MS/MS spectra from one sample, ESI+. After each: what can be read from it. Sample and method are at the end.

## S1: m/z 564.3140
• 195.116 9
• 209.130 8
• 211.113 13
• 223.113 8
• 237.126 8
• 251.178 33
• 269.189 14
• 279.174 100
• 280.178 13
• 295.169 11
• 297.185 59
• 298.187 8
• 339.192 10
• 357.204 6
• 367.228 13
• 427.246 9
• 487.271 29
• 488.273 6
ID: Ion C30H46NO9+, likely [M+NH4]+ of C30H42O9; structure open. Class: Prenol lipids. Confidence 0.98. RT = 7.1 min.
Peak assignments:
m/z 195.116 C15H15+
m/z 237.126 C17H17O+
m/z 251.178 C19H23+
m/z 269.189 C19H25O+
m/z 279.174 C20H23O+
m/z 295.169 C20H23O2+
m/z 297.185 C20H25O2+
m/z 339.192 C22H27O3+
m/z 357.204 C22H29O4+
m/z 367.228 C27H29N+•
m/z 427.246 C26H35O5+

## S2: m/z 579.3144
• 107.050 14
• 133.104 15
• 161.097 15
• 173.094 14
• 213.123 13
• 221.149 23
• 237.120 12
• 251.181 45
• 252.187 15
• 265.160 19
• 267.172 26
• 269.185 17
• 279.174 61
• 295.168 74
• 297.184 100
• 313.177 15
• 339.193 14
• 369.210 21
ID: Ion formula C31H47O10+; adduct and structure open. Confidence 0.93. RT = 7.1 min.
Peak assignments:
m/z 267.172 C19H23O+
m/z 279.174 C20H23O+
m/z 295.168 C20H23O2+
m/z 297.184 C20H25O2+
m/z 313.177 C20H25O3+
m/z 339.193 C22H27O3+
m/z 369.210 C16H33O9+

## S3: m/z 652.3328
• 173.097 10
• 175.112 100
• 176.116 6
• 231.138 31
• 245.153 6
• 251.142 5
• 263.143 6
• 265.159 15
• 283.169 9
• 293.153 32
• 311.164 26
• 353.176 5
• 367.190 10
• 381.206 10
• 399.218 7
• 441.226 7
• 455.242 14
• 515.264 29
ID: Ion formula C33H50NO12+; adduct and structure open. Confidence 0.97. RT = 7.2 min.
Peak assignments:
m/z 175.112 C12H15O+
m/z 231.138 C15H19O2+
m/z 245.153 C16H21O2+
m/z 251.142 C18H19O+
m/z 263.143 C19H19O+
m/z 265.159 C19H21O+
m/z 283.169 C19H23O2+
m/z 293.153 C20H21O2+
m/z 311.164 C20H23O3+
m/z 367.190 C23H27O4+
m/z 381.206 C24H29O4+
m/z 399.218 C17H35O10+
m/z 441.226 C26H33O6+
m/z 455.242 C27H35O6+

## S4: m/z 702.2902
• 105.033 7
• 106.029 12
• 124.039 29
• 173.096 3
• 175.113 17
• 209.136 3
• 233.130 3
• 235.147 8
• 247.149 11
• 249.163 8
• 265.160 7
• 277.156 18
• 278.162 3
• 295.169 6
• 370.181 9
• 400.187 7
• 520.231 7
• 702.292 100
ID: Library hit: C=C(C)C1C=CC(OC(=O)c2ccccc2)C23COC(C)(C(OC(=O)c4cccnc4)C4(OC(C)=O)CC(C)C(OC(C)=O)C4C2OC(C)=O)C13; C39H43NO11; [M+H]+. Compound class: Organic acids and derivatives > Carboxylic acids and derivatives. RT = 7.3 min.
Peak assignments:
m/z 105.033 C7H5O+ benzoyl
m/z 106.029 C6H4NO+ from *C(=O)c1cccnc1
m/z 124.039 C6H6NO2+ from *OC(=O)c1cccnc1
m/z 173.096 C12H13O+
m/z 233.130 C18H17+
m/z 235.147 C18H19+
m/z 249.163 C19H21+
m/z 277.156 C20H21O+
m/z 295.169 C20H23O2+
m/z 400.187 C26H26NO3+
m/z 520.231 C30H34NO7+
m/z 702.292 precursor

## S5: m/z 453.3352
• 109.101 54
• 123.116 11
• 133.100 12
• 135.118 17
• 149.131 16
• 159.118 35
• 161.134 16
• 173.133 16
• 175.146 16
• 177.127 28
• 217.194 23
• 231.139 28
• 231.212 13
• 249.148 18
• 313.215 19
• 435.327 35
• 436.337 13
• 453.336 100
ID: Ion formula C30H45O3+; adduct and structure open. Confidence 0.99. RT = 7.3 min.
Peak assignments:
m/z 109.101 C8H13+
m/z 123.116 C9H15+
m/z 173.133 C13H17+
m/z 175.146 C13H19+
m/z 177.127 C12H17O+
m/z 217.194 C16H25+
m/z 249.148 C15H21O3+
m/z 313.215 C21H29O2+
m/z 453.336 precursor
Possible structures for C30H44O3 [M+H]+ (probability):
10% Melliferone, CC1(C)CCC23CCC4(C)C5(C)CCC6C(C)(C)C(=O)CCC6(C)C5C=CC4(OC2=O)C3C1
10% CC1CCC23CCC4(C)C5(C)CCC6C(C)(C)C(=O)CCC6(C)C5C=CC4(OC2=O)C3C1C
80% not listed

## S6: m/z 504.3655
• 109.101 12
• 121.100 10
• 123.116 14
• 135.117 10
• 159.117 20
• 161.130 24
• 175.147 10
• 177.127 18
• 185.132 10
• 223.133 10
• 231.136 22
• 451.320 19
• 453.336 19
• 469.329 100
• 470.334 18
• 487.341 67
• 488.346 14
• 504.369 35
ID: Ion C30H50NO5+, likely [M+NH4]+ of C30H46O5; structure open. Confidence 0.93. RT = 7.3 min.
Peak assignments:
m/z 109.101 C8H13+
m/z 123.116 C9H15+
m/z 135.117 C10H15+
m/z 159.117 C12H15+
m/z 175.147 C13H19+
m/z 177.127 C12H17O+
m/z 185.132 C14H17+
m/z 223.133 C13H19O3+
m/z 231.136 C15H19O2+
m/z 451.320 C30H43O3+
m/z 469.329 C30H45O4+
m/z 487.341 C30H47O5+
m/z 504.369 precursor

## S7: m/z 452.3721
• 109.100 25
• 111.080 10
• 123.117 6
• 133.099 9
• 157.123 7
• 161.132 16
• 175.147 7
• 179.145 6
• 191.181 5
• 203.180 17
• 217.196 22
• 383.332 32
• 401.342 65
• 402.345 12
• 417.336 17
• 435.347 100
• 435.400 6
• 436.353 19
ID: Ion C27H50NO4+, likely [M+NH4]+ of C27H46O4; structure open. Confidence 0.97. RT = 7.4 min.
Peak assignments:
m/z 109.100 C8H13+
m/z 111.080 C7H11O+
m/z 123.117 C9H15+
m/z 175.147 C13H19+
m/z 203.180 C15H23+
m/z 417.336 C27H45O3+
m/z 435.347 C27H47O4+

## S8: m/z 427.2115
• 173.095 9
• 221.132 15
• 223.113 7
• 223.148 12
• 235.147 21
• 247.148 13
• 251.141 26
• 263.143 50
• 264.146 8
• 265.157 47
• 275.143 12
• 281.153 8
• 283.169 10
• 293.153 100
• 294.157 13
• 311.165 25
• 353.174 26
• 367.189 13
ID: Ion formula C25H31O6+; adduct and structure open. Confidence 0.97. RT = 7.5 min.
Peak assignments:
m/z 173.095 C12H13O+
m/z 221.132 C17H17+
m/z 223.148 C17H19+
m/z 235.147 C18H19+
m/z 247.148 C19H19+
m/z 251.141 C18H19O+
m/z 263.143 C19H19O+
m/z 265.157 C19H21O+
m/z 275.143 C20H19O+
m/z 281.153 C19H21O2+
m/z 283.169 C19H23O2+
m/z 293.153 C20H21O2+
m/z 353.174 C22H25O4+
m/z 367.189 C23H27O4+

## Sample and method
Organism: Euphorbia myrsinites
Instrument: Maxis II q-TOF
Preparation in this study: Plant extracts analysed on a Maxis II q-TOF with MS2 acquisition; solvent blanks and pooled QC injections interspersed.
Title: Various plant parts
Keywords: Euphorbia, LC-MS
